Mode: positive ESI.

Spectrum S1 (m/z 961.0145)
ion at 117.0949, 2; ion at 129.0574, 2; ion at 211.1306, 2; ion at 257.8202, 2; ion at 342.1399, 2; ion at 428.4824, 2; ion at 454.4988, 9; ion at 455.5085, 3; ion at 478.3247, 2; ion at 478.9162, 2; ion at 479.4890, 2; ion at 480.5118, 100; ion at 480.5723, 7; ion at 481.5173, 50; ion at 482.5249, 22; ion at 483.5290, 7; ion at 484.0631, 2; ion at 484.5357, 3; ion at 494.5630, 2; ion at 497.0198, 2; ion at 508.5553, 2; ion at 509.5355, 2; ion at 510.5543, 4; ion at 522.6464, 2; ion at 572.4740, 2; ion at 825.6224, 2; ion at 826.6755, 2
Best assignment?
Unassigned. RT = 744 s

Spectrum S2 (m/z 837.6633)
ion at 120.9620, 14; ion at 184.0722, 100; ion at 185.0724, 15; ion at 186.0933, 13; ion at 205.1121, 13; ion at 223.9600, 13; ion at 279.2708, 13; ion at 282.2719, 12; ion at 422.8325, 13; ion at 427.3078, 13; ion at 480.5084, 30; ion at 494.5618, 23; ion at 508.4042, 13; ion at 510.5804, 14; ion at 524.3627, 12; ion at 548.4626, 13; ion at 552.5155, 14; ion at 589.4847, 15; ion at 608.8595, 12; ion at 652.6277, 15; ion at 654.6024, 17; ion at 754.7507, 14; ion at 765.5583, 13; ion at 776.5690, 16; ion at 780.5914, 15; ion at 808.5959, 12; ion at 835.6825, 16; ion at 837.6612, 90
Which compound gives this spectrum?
No annotation. RT = 750 s

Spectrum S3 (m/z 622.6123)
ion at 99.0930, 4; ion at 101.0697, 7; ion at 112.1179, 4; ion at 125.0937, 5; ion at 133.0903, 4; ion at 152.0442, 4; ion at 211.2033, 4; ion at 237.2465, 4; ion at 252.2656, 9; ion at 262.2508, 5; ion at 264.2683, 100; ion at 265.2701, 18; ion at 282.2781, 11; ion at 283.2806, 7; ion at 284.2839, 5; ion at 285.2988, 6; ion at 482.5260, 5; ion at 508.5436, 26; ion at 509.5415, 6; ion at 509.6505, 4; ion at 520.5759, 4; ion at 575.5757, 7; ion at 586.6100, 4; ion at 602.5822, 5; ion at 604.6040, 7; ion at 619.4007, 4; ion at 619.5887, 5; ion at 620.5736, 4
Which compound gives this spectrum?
Cer 18:1;O2/22:0, C40H79NO3, [M+H]+; ceramide by its class-specific fragments. RT = 772 s.
Peak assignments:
- m/z 264.2683 C18H34N+
- m/z 282.2781 C18H36NO+
- m/z 482.5260 C32H68NO+ (C8H12O2 lost)
- m/z 508.5436 C34H70NO+ (C6H10O2 lost)
- m/z 575.5757 C39H75O2+ (CH5NO lost)
- m/z 604.6040 C40H78NO2+ (H2O lost)

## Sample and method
Organism listed for the study: Pseudomonas aeruginosa group
Mass spectrometer: maXis
This injection: setting: pH 6.5; material: sputum culture in artificial CF medium
Study: WinCF pH Experiments
